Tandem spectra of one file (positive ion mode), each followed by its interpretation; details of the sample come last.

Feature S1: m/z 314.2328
mz=85.0286 int=100 "C4H5O2+"
mz=86.0310 int=5
mz=93.0718 int=3
mz=107.0857 int=2
mz=135.1159 int=2
mz=144.1028 int=15 "C7H14NO2+"
mz=153.1278 int=12 "C10H17O+"
mz=157.0499 int=6 "C7H9O4+"
mz=161.0731 int=2
mz=171.1367 int=9
mz=204.0996 int=2
mz=212.2009 int=7 "C13H26NO+"
mz=239.1167 int=3
mz=243.1125 int=5
mz=244.1155 int=3
mz=255.1593 int=18 "C14H23O4+ (C3H9N lost)"
mz=269.1289 int=2
mz=314.2313 int=16 "precursor"
Fragments are those of a acylcarnitine. Mass fits CAR 10:1, C17H31NO4, as [M+H]+. RT 297 s.

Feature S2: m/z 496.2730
mz=126.0219 int=100 "C2H8NO3S+"
mz=145.1029 int=19
mz=157.1014 int=67 "C12H13+"
mz=159.1176 int=34 "C12H15+"
mz=183.1173 int=30 "C14H15+"
mz=197.1338 int=35
mz=199.1495 int=34
mz=208.0634 int=38 "C7H14NO4S+"
mz=209.1316 int=34 "C16H17+"
mz=211.1487 int=29 "C16H19+"
mz=225.1626 int=31
mz=227.1424 int=38 "C16H19O+"
mz=235.1462 int=33
mz=253.1594 int=20 "C18H21O+"
mz=317.2282 int=49
mz=335.2373 int=81 "C24H31O+"
mz=336.2389 int=25
mz=460.2512 int=41 "C26H38NO4S+ (2 H2O lost)"
The ion is C26H42NO6S+. Likely class: Steroids and steroid derivatives. RT 267 s.

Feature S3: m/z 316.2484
mz=85.0287 int=100 "C4H5O2+"
mz=86.0328 int=3
mz=144.1019 int=13 "C7H14NO2+"
mz=155.1436 int=5 "C10H19O+"
mz=257.1748 int=9 "C14H25O4+ (C3H9N lost)"
mz=316.2486 int=21 "precursor"
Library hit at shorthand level: CAR 10:0 | C17H33NO4 | [M+H]+. Belongs to acylcarnitine. RT 316 s.

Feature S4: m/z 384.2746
mz=81.0703 int=14 "C6H9+"
mz=83.0845 int=10
mz=85.0287 int=28 "C4H5O2+"
mz=93.0701 int=18 "C7H9+"
mz=95.0872 int=27
mz=107.0849 int=25 "C8H11+"
mz=109.1014 int=32 "C8H13+"
mz=111.0770 int=7
mz=121.1010 int=44 "C9H13+"
mz=123.1173 int=7 "C9H15+"
mz=144.1015 int=15 "C7H14NO2+"
mz=145.0479 int=12
mz=163.1475 int=71 "C12H19+"
mz=165.1633 int=17 "C12H21+"
mz=181.1587 int=13 "C12H21O+"
mz=183.1745 int=19 "C12H23O+"
mz=223.1685 int=8 "C14H23O2+"
mz=384.2736 int=100 "precursor"
The ion is C21H38NO5+. RT 327 s.
Chance of each structure for C21H37NO5 [M+H]+: CCCCCC=CCC=CCC(O)CC(=O)OC(CCC(=O)[O-])[N+](C)(C)C (in silico) 14%; something else 86%

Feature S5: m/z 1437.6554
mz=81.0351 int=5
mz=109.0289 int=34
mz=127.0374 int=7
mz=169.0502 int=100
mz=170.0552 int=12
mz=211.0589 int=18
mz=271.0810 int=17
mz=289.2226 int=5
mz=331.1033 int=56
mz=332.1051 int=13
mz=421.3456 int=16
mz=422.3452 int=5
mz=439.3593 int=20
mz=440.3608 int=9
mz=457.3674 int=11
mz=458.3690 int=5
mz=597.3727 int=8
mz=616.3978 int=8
Level 3: C67H104O33 | [M+H]+ | soyasaponin Ab or isomer | CC(=O)OCC1OC(OC2C(O)COC(OC3C(O)C(C)(C)CC4C5=CCC6C7(C)CCC(OC8OC(C(=O)O)C(O)C(O)C8OC8OC(CO)C(O)C(O)C8OC8OC(CO)C(O)C(O)C8O)C(C)(CO)C7CCC6(C)C5(C)CCC43C)C2O)C(OC(C)=O)C(OC(C)=O)C1OC(C)=O. Compound class: Lipids and lipid-like molecules > Prenol lipids. RT 318 s.

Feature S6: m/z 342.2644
mz=85.0293 int=100 "C4H5O2+"
mz=86.0311 int=5
mz=95.0858 int=10 "C7H11+"
mz=97.1028 int=7
mz=98.9756 int=7
mz=107.0850 int=5 "C8H11+"
mz=143.0848 int=4 "C11H11+"
mz=144.1007 int=8
mz=158.9968 int=14
mz=163.1478 int=8 "C12H19+"
mz=177.0065 int=6
mz=181.1592 int=7 "C12H21O+"
mz=222.1869 int=9
mz=239.1452 int=14
mz=240.1954 int=6 "C14H26NO2+"
mz=283.1910 int=19 "C16H27O4+ (C3H9N lost)"
mz=284.1942 int=4
mz=342.2621 int=29 "precursor"
acylcarnitine; CAR 12:1; C19H35NO4; [M+H]+. RT 328 s.

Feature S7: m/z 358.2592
mz=81.0703 int=36 "C6H9+"
mz=85.0289 int=100 "C4H5O2+"
mz=95.0859 int=53 "C7H11+"
mz=96.0886 int=14
mz=119.0848 int=5 "C9H11+"
mz=135.1169 int=7 "C10H15+"
mz=137.0612 int=6
mz=137.1326 int=54 "C10H17+"
mz=144.1011 int=36 "C7H14NO2+"
mz=145.0490 int=12 "C6H9O4+"
mz=145.1051 int=15
mz=155.1424 int=31 "C10H19O+"
mz=156.1438 int=5
mz=161.1319 int=8 "C12H17+"
mz=165.1283 int=15 "C11H17O+"
mz=193.1243 int=39
mz=194.1256 int=6
mz=358.2579 int=90 "precursor"
[M+H]+ of CAR 12:1;O, C19H35NO5 (rule-based lipid annotation). RT 301 s.

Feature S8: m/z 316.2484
mz=84.0846 int=4
mz=85.0288 int=100 "C4H5O2+"
mz=91.0554 int=4
mz=135.1157 int=5
mz=144.1031 int=10
mz=153.1317 int=6
mz=162.1120 int=5 "C7H16NO3+"
mz=172.0772 int=5
mz=255.1568 int=6
mz=257.1765 int=12
mz=314.2319 int=12
mz=316.2459 int=14 "precursor"
Level 3: CAR 10:0 | C17H33NO4 | [M+H]+. RT 307 s.

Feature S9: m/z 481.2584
mz=85.0287 int=43 "C4H5O2+"
mz=126.0221 int=64 "C2H8NO3S+"
mz=144.1024 int=17 "C7H14NO2+"
mz=149.1322 int=26 "C11H17+"
mz=162.1128 int=7 "C7H16NO3+"
mz=167.1438 int=23 "C11H19O+"
mz=213.1492 int=25 "C12H21O3+"
mz=231.1599 int=32 "C12H23O4+"
mz=232.1637 int=5
mz=269.1753 int=21 "C15H25O4+"
mz=297.1683 int=9
mz=302.1428 int=21 "C14H24NO4S+"
mz=315.1801 int=6 "C16H27O6+"
mz=320.1513 int=10 "C14H26NO5S+"
mz=355.2602 int=18 "C19H35N2O4+"
mz=356.2436 int=100 "C19H34NO5+"
mz=357.2477 int=28
mz=481.2578 int=87 "precursor"
Likely formula C21H40N2O8S ([M+H]+, ion C21H41N2O8S+). Likely class: Fatty Acyls. RT 246 s.
Chance of each structure for C21H40N2O8S [M+H]+: C[N+](C)(C)CC(CC(=O)[O-])OC(=O)CCCCCCCCCCC(=O)NCCS(=O)(=O)O (in silico) 22%; something else 78%

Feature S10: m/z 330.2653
mz=85.0287 int=100 "C4H5O2+"
mz=86.0329 int=5
mz=109.0282 int=5 "C6H5O2+"
mz=144.1024 int=18 "C7H14NO2+"
mz=151.1479 int=5 "C11H19+"
mz=185.1535 int=6 "C11H21O2+"
mz=187.1704 int=4
mz=225.1056 int=4
mz=227.1143 int=8
mz=239.1165 int=10
mz=241.1323 int=5
mz=253.1339 int=4
mz=269.1750 int=4
mz=271.1916 int=31 "C15H27O4+ (C3H9N lost)"
mz=272.1949 int=6
mz=313.1546 int=14
mz=314.1541 int=4
mz=330.2643 int=38 "precursor"
Lipid: CAR 11:0 (C18H35NO4, [M+H]+). RT 324 s.

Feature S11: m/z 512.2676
mz=126.0221 int=17 "C2H8NO3S+"
mz=183.1169 int=4 "C14H15+"
mz=199.1479 int=8 "C15H19+"
mz=208.0636 int=5 "C7H14NO4S+"
mz=209.1328 int=100 "C16H17+"
mz=210.1360 int=19
mz=223.1476 int=4 "C17H19+"
mz=227.1432 int=14 "C16H19O+"
mz=275.1800 int=4
mz=293.1901 int=5
mz=315.2112 int=9 "C24H27+"
mz=333.2216 int=35 "C24H29O+"
mz=334.2251 int=10
mz=351.2325 int=24 "C24H31O2+"
mz=352.2354 int=6
mz=458.2362 int=7 "C26H36NO4S+ (3 H2O lost)"
mz=476.2469 int=16 "C26H38NO5S+ (2 H2O lost)"
mz=477.2486 int=5
Likely formula C26H41NO7S ([M+H]+, ion C26H42NO7S+). Likely class: Steroids and steroid derivatives. RT 262 s.
Chance of each structure for C26H41NO7S [M+H]+: CC(CCC(=O)NCCS(=O)(=O)O)C1CCC2C3C(O)CC4=CC(=O)CCC4(C)C3CC(O)C12C (in silico) 11%; something else 89%

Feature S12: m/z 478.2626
mz=121.1018 int=14 "C9H13+"
mz=126.0220 int=67 "C2H8NO3S+"
mz=147.1158 int=17
mz=159.1160 int=20 "C12H15+"
mz=161.0963 int=20 "C11H13O+"
mz=173.1322 int=15 "C13H17+"
mz=175.1112 int=18 "C12H15O+"
mz=177.1273 int=23 "C12H17O+"
mz=199.1483 int=26 "C15H19+"
mz=208.0634 int=31 "C7H14NO4S+"
mz=217.1584 int=39 "C15H21O+"
mz=335.2375 int=44 "C24H31O+"
mz=336.2411 int=17
mz=342.1700 int=17 "C20H24NO4+"
mz=353.2482 int=100 "C24H33O2+"
mz=354.2504 int=27
mz=460.2487 int=19
mz=478.2612 int=48 "precursor"
Likely formula C26H39NO5S ([M+H]+, ion C26H40NO5S+). Likely class: Steroids and steroid derivatives. RT 331 s.
Chance of each structure: CC(CCC(=O)NCCS(=O)(=O)O)C1CCC2C3C=CC4=CC(=O)CCC4(C)C3CCC12C as [M+H]+ (in silico) 17%; CC(CCC(=O)NCCS(=O)(=O)O)C1CCC2C3C(O)CC4=CC(=O)CCC4(C)C3CCC12C as [M+H-H2O]+ 6%; something else 77%

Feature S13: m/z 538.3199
mz=126.0221 int=37 "C2H8NO3S+"
mz=145.1014 int=21 "C11H13+"
mz=159.1163 int=18 "C12H15+"
mz=171.1166 int=18 "C13H15+"
mz=173.1339 int=20
mz=211.1484 int=18 "C16H19+"
mz=215.1431 int=16 "C15H19O+"
mz=250.1101 int=16 "C10H20NO4S+"
mz=269.1902 int=30 "C19H25O+"
mz=297.2225 int=17 "C21H29O+"
mz=349.2877 int=17 "C26H37+"
mz=367.2999 int=29 "C26H39O+"
mz=377.2835 int=53 "C27H37O+"
mz=395.2950 int=100 "C27H39O2+"
mz=396.2975 int=38
mz=502.2985 int=55 "C29H44NO4S+ (2 H2O lost)"
mz=520.3090 int=55 "C29H46NO5S+ (H2O lost)"
mz=521.3146 int=22
The ion is C29H48NO6S+. Likely class: Steroids and steroid derivatives. RT 319 s.

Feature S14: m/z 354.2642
mz=67.0556 int=2
mz=79.0547 int=8 "C6H7+"
mz=81.0704 int=100 "C6H9+"
mz=82.0743 int=7
mz=85.0288 int=16 "C4H5O2+"
mz=93.0686 int=3
mz=95.0856 int=90 "C7H11+"
mz=96.0890 int=7
mz=109.1014 int=37 "C8H13+"
mz=129.0781 int=2
mz=144.1016 int=29 "C7H14NO2+"
mz=149.1321 int=3
mz=151.1484 int=93 "C11H19+"
mz=152.1506 int=9
mz=175.1508 int=3
mz=193.1578 int=3
mz=295.1871 int=5
mz=354.2637 int=63 "precursor"
The ion is C20H36NO4+. Likely class: Fatty Acyls. RT 339 s.

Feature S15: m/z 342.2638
mz=83.0863 int=4
mz=85.0284 int=100 "C4H5O2+"
mz=86.0321 int=8
mz=97.0656 int=4
mz=97.1020 int=7 "C7H13+"
mz=117.0703 int=4
mz=121.1012 int=6 "C9H13+"
mz=144.1019 int=12 "C7H14NO2+"
mz=157.0502 int=15 "C7H9O4+"
mz=163.1489 int=9 "C12H19+"
mz=179.1424 int=15 "C12H19O+"
mz=181.1598 int=14
mz=199.1731 int=4
mz=283.1903 int=27 "C16H27O4+ (C3H9N lost)"
mz=299.1352 int=5
mz=322.2372 int=24
mz=323.2372 int=5
mz=342.2616 int=59 "precursor"
acylcarnitine; CAR 12:1; C19H35NO4; [M+H]+. RT 330 s.

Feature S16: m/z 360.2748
mz=85.0288 int=100 "C4H5O2+"
mz=86.0319 int=6
mz=97.1012 int=4
mz=103.0397 int=3
mz=126.0217 int=4
mz=135.1163 int=4
mz=144.1016 int=11 "C7H14NO2+"
mz=145.0502 int=13 "C6H9O4+"
mz=147.1172 int=3
mz=159.1169 int=5 "C12H15+"
mz=163.1489 int=3
mz=171.1150 int=5
mz=181.1603 int=8
mz=199.1476 int=3
mz=281.2237 int=4
mz=283.1872 int=8
mz=341.2475 int=8
mz=360.2745 int=63 "precursor"
Lipid: CAR 12:0;O (C19H37NO5, [M+H]+). Only the carbons, unsaturation and extra oxygens of the chain are known. RT 315 s.

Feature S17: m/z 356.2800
mz=81.0693 int=3
mz=83.0855 int=3
mz=85.0287 int=98 "C4H5O2+"
mz=86.0325 int=3
mz=95.0863 int=3
mz=97.1030 int=3
mz=109.1032 int=3
mz=121.1024 int=3
mz=129.0774 int=4
mz=135.1182 int=3
mz=144.1023 int=13 "C7H14NO2+"
mz=151.1512 int=3
mz=177.1630 int=7 "C13H21+"
mz=195.1744 int=5 "C13H23O+"
mz=256.2635 int=3
mz=297.2063 int=32 "C17H29O4+ (C3H9N lost)"
mz=298.2112 int=6
mz=356.2795 int=100 "precursor"
Fragments are those of a acylcarnitine. Mass fits CAR 13:1, C20H37NO4, as [M+H]+. RT 348 s.

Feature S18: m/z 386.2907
mz=67.0542 int=4 "C5H7+"
mz=81.0719 int=14
mz=83.0867 int=13
mz=85.0292 int=44 "C4H5O2+"
mz=95.0860 int=93 "C7H11+"
mz=96.0899 int=7
mz=97.1024 int=13
mz=109.1015 int=79 "C8H13+"
mz=110.1033 int=5
mz=123.1168 int=19 "C9H15+"
mz=144.1033 int=23
mz=165.1640 int=38 "C12H21+"
mz=166.1658 int=8
mz=181.1608 int=5
mz=183.1747 int=38 "C12H23O+"
mz=184.1768 int=5
mz=327.2164 int=7 "C18H31O5+ (C3H9N lost)"
mz=386.2899 int=100 "precursor"
Fragments are those of a acylcarnitine. Mass fits CAR 14:1;O, C21H39NO5, as [M+H]+. Only the carbons, unsaturation and extra oxygens of the chain are known. RT 337 s.

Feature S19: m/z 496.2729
mz=126.0222 int=100 "C2H8NO3S+"
mz=157.1013 int=54 "C12H13+"
mz=159.1158 int=23
mz=183.1173 int=25 "C14H15+"
mz=197.1318 int=36 "C15H17+"
mz=199.1482 int=23 "C15H19+"
mz=208.0642 int=42 "C7H14NO4S+"
mz=209.1330 int=38 "C16H17+"
mz=211.1480 int=37 "C16H19+"
mz=225.1631 int=29 "C17H21+"
mz=227.1433 int=37 "C16H19O+"
mz=235.1484 int=24 "C18H19+"
mz=253.1586 int=23 "C18H21O+"
mz=317.2274 int=59 "C24H29+"
mz=335.2360 int=90 "C24H31O+"
mz=336.2414 int=33
mz=460.2511 int=47 "C26H38NO4S+ (2 H2O lost)"
mz=461.2559 int=17
The ion is C26H42NO6S+. Likely class: Steroids and steroid derivatives. RT 266 s.

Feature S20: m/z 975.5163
mz=141.0185 int=33 "C6H5O4+"
mz=145.0496 int=17 "C6H9O4+"
mz=159.0295 int=19 "C6H7O5+"
mz=163.0602 int=44 "C6H11O5+"
mz=177.1640 int=9 "C13H21+"
mz=219.1722 int=9
mz=263.2032 int=10
mz=421.3478 int=42 "C30H45O+"
mz=422.3503 int=16
mz=439.3574 int=90 "C30H47O2+"
mz=440.3617 int=26
mz=457.3672 int=100 "C30H49O3+"
mz=458.3702 int=35
mz=459.3735 int=11
mz=597.3771 int=14 "C36H53O7+"
mz=615.3831 int=15
mz=616.3890 int=11
mz=696.2762 int=18
Likely formula C48H78O20 ([M+H]+, ion C48H79O20+). RT 282 s.

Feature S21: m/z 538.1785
mz=128.0531 int=16 "C6H10NS+"
mz=139.0865 int=6 "C7H11N2O+"
mz=145.0283 int=6 "C9H5O2+"
mz=159.0586 int=49 "C6H11N2OS+"
mz=160.0431 int=34 "C6H10NO2S+"
mz=174.0586 int=89 "C7H12NO2S+"
mz=175.0611 int=6
mz=177.0548 int=15 "C10H9O3+"
mz=183.0592 int=35 "C8H11N2OS+"
mz=184.0626 int=5
mz=254.1332 int=6 "C12H20N3OS+"
mz=258.0922 int=8
mz=286.1049 int=5 "C12H20N3OS2+"
mz=332.1093 int=100
mz=333.1125 int=20
mz=334.1076 int=11
mz=349.0840 int=7
mz=389.1264 int=10 "C18H21N4O4S+"
Likely formula C23H31N5O6S2 ([M+H]+, ion C23H32N5O6S2+). RT 229 s.
Chance of each structure for C23H31N5O6S2 [M+H]+: CC1(C)SC(CNC(=O)C2N3C(=O)C(NC(=O)C(N)c4ccc(O)cc4)C3SC2(C)C)NC1C(=O)O (in silico) 23%; something else 77%

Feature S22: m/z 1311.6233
mz=127.0389 int=19 "C6H7O3+"
mz=145.0496 int=19 "C6H9O4+"
mz=163.0603 int=22 "C6H11O5+"
mz=169.0493 int=16 "C8H9O4+"
mz=187.0605 int=41 "C8H11O5+"
mz=205.0714 int=100 "C8H13O6+"
mz=206.0724 int=14
mz=241.0711 int=20 "C11H13O6+"
mz=247.0813 int=12 "C10H15O7+"
mz=319.1034 int=15 "C13H19O9+"
mz=337.1133 int=15 "C13H21O10+"
mz=421.3459 int=41 "C30H45O+"
mz=422.3515 int=11
mz=439.3588 int=66 "C30H47O2+"
mz=440.3620 int=21
mz=457.3683 int=50 "C30H49O3+"
mz=458.3716 int=21
mz=615.3848 int=14
The ion is C61H99O30+. Likely class: Organooxygen compounds. RT 271 s.

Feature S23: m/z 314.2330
mz=85.0282 int=100 "C4H5O2+"
mz=86.0318 int=13
mz=109.1023 int=14
mz=135.1146 int=11
mz=144.1014 int=9 "C7H14NO2+"
mz=153.1281 int=21 "C10H17O+"
mz=210.0931 int=9
mz=212.1031 int=9
mz=227.1191 int=7
mz=239.1161 int=10
mz=240.0918 int=6
mz=255.1132 int=17
mz=255.1583 int=39 "C14H23O4+ (C3H9N lost)"
mz=256.1637 int=8
mz=271.1473 int=10
mz=272.1165 int=11
mz=299.1364 int=18
mz=314.2309 int=27 "precursor"
Fragments are those of a acylcarnitine. Mass fits CAR 10:1, C17H31NO4, as [M+H]+. RT 287 s.

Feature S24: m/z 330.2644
mz=85.0290 int=100 "C4H5O2+"
mz=86.0326 int=5
mz=144.1025 int=12 "C7H14NO2+"
mz=169.1587 int=6 "C11H21O+"
mz=269.1299 int=6
mz=271.1905 int=13 "C15H27O4+ (C3H9N lost)"
mz=297.1231 int=2
mz=330.2640 int=23 "precursor"
Level 3: CAR 11:0 | C18H35NO4 | [M+H]+. RT 329 s.

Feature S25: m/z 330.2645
mz=85.0285 int=100 "C4H5O2+"
mz=85.1016 int=4
mz=86.0326 int=4
mz=109.0284 int=13 "C6H5O2+"
mz=127.0395 int=11 "C6H7O3+"
mz=144.1006 int=12
mz=169.1598 int=4
mz=187.1692 int=4 "C11H23O2+"
mz=208.0996 int=9
mz=238.1098 int=24
mz=245.1182 int=7
mz=268.1205 int=24
mz=269.1242 int=4
mz=271.1890 int=15
mz=272.1930 int=5
mz=275.1284 int=4
mz=298.1320 int=20
mz=330.2630 int=31 "precursor"
Lipid: CAR 11:0 (C18H35NO4, [M+H]+). RT 326 s.

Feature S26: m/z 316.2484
mz=85.0287 int=100 "C4H5O2+"
mz=86.0325 int=2
mz=140.1042 int=3
mz=144.1008 int=16
mz=155.1446 int=9
mz=257.1744 int=9 "C14H25O4+ (C3H9N lost)"
mz=258.1769 int=2
mz=316.2464 int=21 "precursor"
acylcarnitine; CAR 10:0; C17H33NO4; [M+H]+. RT 317 s.

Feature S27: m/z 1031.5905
mz=337.2535 int=13
mz=338.2572 int=4
mz=462.2679 int=100 "C26H40NO4S+"
mz=463.2713 int=29
mz=464.2695 int=8
mz=480.2785 int=47
mz=481.2816 int=14
mz=482.2793 int=4
mz=498.2885 int=32 "C26H44NO6S+"
mz=499.2921 int=10
mz=500.2891 int=3
mz=516.2991 int=12 "C26H46NO7S+"
mz=517.3022 int=4
mz=1031.5905 int=7 "precursor"
The ion is C52H91N2O14S2+. Likely class: Steroids and steroid derivatives. RT 295 s.

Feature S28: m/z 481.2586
mz=85.0289 int=27 "C4H5O2+"
mz=126.0222 int=44 "C2H8NO3S+"
mz=144.1021 int=14 "C7H14NO2+"
mz=149.1327 int=15 "C11H17+"
mz=167.1432 int=18 "C11H19O+"
mz=195.1377 int=4 "C12H19O2+"
mz=213.1482 int=18 "C12H21O3+"
mz=231.1594 int=26 "C12H23O4+"
mz=269.1755 int=16 "C15H25O4+"
mz=297.1683 int=9
mz=302.1421 int=18 "C14H24NO4S+"
mz=303.1446 int=5
mz=315.1817 int=5 "C16H27O6+"
mz=320.1533 int=12 "C14H26NO5S+"
mz=355.2598 int=15 "C19H35N2O4+"
mz=356.2435 int=100 "C19H34NO5+"
mz=357.2465 int=22
mz=481.2576 int=89 "precursor"
Likely formula C21H40N2O8S ([M+H]+, ion C21H41N2O8S+). Likely class: Fatty Acyls. RT 245 s.
Chance of each structure for C21H40N2O8S [M+H]+: C[N+](C)(C)CC(CC(=O)[O-])OC(=O)CCCCCCCCCCC(=O)NCCS(=O)(=O)O (in silico) 22%; something else 78%

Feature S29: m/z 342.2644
mz=83.0857 int=3
mz=85.0284 int=100 "C4H5O2+"
mz=86.0320 int=4
mz=97.0649 int=2
mz=129.0795 int=3
mz=144.1018 int=16 "C7H14NO2+"
mz=157.0495 int=9 "C7H9O4+"
mz=163.1486 int=2
mz=181.1604 int=7
mz=199.1716 int=4
mz=283.1910 int=21 "C16H27O4+ (C3H9N lost)"
mz=284.1964 int=3
mz=322.2386 int=2
mz=342.2646 int=36 "precursor"
[M+H]+ of CAR 12:1, C19H35NO4 (rule-based lipid annotation). RT 331 s.

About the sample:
Species: Acinonyx jubatus
Instrument: maXis
Sample metadata: health: healthy; treatment: original diet (Special Beef); material: feces; method: C18 positive ESI maXis
Study: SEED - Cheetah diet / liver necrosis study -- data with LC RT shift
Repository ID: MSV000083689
